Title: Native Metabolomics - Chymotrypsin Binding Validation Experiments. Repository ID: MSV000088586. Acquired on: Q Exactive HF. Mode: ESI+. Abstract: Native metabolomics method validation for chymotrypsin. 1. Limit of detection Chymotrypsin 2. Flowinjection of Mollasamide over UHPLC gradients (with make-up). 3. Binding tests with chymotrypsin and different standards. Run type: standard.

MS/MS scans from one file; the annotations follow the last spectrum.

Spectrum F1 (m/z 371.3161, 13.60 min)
strong (>30%): 71.086 [C5H11+] 101.060 [C5H9O2+] 111.045 [C6H7O2+] 129.055 [C6H9O3+] 147.065 [C6H11O4+]
medium (5-30%): 55.055 [C4H7+] 57.071 [C4H9+ (piece *CCCC)] 83.050 [C5H7O+] 91.058 285.010
weak (<5%): 59.050 73.048 218.050
Spectrum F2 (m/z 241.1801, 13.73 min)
strong (>30%): 101.060 [C5H9O2+] 111.044 [C6H7O2+]
medium (5-30%): 55.055 [C4H7+] 57.071 [C4H9+] 59.050 [C3H7O+] 71.086 [C5H11+] 83.050 [C5H7O+] 129.055 [C6H9O3+] 147.066 217.269 217.998 236.007
weak (<5%): 51.056 118.065 207.951
Spectrum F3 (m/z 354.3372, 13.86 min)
strong (>30%): 88.076 [C4H10NO+]
medium (5-30%): 57.071 [C4H9+] 71.086 [C5H11+] 73.048 91.058 95.016 117.074 156.995 175.006 218.995 237.005 285.010 354.337 [C22H44NO2+ (precursor)]
weak (<5%): 51.922 61.011 69.071 75.027 77.006 79.022 83.086 85.102 [C6H13+] 90.949 93.038 95.086 [C7H11+] 97.102 131.089 135.985 146.148 198.022 224.084
Spectrum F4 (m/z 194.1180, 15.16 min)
strong (>30%): 135.044 [C8H7O2+ loss of C3H9N] 194.118 [C11H16NO2+ (precursor)]
medium (5-30%): 58.066 [C3H8N+]
weak (<5%): 58.962 149.059 [C9H9O2+ loss of C2H7N]
Spectrum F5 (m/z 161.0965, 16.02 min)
strong (>30%): 133.065 [C9H9O+ loss of C2H4] 161.096 [C11H13O+ (precursor)]
medium (5-30%): 68.050 79.029 91.055 [C7H7+ loss of C4H6O] 93.045 105.070 [C8H9+ loss of C3H4O] 119.086 [C9H11+ loss of C2H2O] 120.056 [C8H8O+•] 121.063 133.102 [C10H13+ loss of CO] 134.071 137.988 146.073
weak (<5%): 66.034 85.099 101.100
Spectrum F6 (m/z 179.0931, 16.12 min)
strong (>30%): 95.061 [C5H7N2+ loss of C3H4N2O] 137.082 [C6H9N4+ loss of C2H2O]
medium (5-30%): 68.050 [C4H6N+] 120.056 [C6H6N3+ loss of C2H5NO] 179.093 [C8H11N4O+ (precursor)]
weak (<5%): 59.050 110.072 161.082
Spectrum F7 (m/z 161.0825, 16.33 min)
strong (>30%): 68.050 [C4H6N+ loss of C4H3N3] 93.045 [C5H5N2+ loss of C3H4N2] 96.045 120.056 [C6H6N3+ loss of C2H3N] 133.065 161.083 [C8H9N4+ (precursor)]
medium (5-30%): 54.035 [C3H4N+] 66.035 [C4H4N+ loss of C4H5N3] 67.030 [C3H3N2+ loss of C5H6N2] 69.045 [C3H5N2+ loss of C5H4N2] 79.030 [C4H3N2+ loss of C4H6N2] 92.050 [C6H6N+ loss of C2H3N3] 94.053 95.061 [C5H7N2+ loss of C3H2N2] 105.070 107.061 [C6H7N2+ loss of C2H2N2] 108.056 [C5H6N3+ loss of C3H3N] 111.056 119.061 [C7H7N2+ loss of CH2N2] 119.086 121.064 [C6H7N3+•] 133.102 134.072 [C7H8N3+ loss of HCN] 136.051
weak (<5%): 52.019 [C3H2N+] 56.050 78.034 [C5H4N+ loss of C3H5N3] 80.050 88.022 91.055 94.041 [C4H4N3+ loss of C4H5N] 95.024 99.056 101.905 105.045 [C6H5N2+ loss of C2H4N2]
Spectrum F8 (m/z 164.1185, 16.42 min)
strong (>30%): 123.092 [C7H11N2+ loss of C2H3N] 164.119 [C9H14N3+ (precursor)]
medium (5-30%): 82.066 [C5H8N+ loss of C4H6N2] 116.053
Spectrum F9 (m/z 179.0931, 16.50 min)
strong (>30%): 137.082 [C6H9N4+ loss of C2H2O]
medium (5-30%): 68.050 [C4H6N+] 95.061 [C5H7N2+ loss of C3H4N2O] 179.093 [C8H11N4O+ (precursor)]
weak (<5%): 59.050 91.058 110.072 120.056 [C6H6N3+ loss of C2H5NO] 161.082 [C8H9N4+ loss of H2O] 161.097

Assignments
F1 (371.3161): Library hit: Di(2-ethylhexyl) adipate; C22H42O4; [M+H]+; C(=O)(CCCCC(=O)OCC(CC)CCCC)OCC(CC)CCCC. (Fatty Acyls)
F2 (241.1801): Ion formula C14H25O3+; adduct and structure open. (p = 0.99)
F3 (354.3372): Ion formula C22H44NO2+; adduct and structure open. (p = 0.99)
F4 (194.1180): Ion C11H16NO2+, likely [M+H]+ of C11H15NO2; structure open. (p = 0.90).
Ranked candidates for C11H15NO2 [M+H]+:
- 1,3-Benzodioxolylbutanamine, CCC(N)Cc1ccc2c(c1)OCO2, p=14%
- 3-[[ethyl(methyl)amino]methyl]benzoic acid, CCN(C)Cc1cccc(C(=O)O)c1, p=5%
- CNC(C)Cc1cccc(C(=O)O)c1 (in silico), p=3%
- not listed, p=78%
F5 (161.0965): Ion formula C11H13O+; adduct and structure open. (p = 1.00).
Ranked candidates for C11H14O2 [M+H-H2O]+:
- 3-(4-ethylphenyl)propanoic Acid, CCc1ccc(CCC(=O)O)cc1, p=12%
- Ethyl 3-phenylpropionate, CCOC(=O)CCc1ccccc1, p=6%
- not listed, p=82%
F6 (179.0931): Ion formula C8H11N4O+; adduct and structure open.
F7 (161.0825): Ion formula C8H9N4+; adduct and structure open. (p = 1.00)
F8 (164.1185): Ion formula C9H14N3+; adduct and structure open. (p = 1.00)
F9 (179.0931): Ion formula C8H11N4O+; adduct and structure open. (p = 1.00)
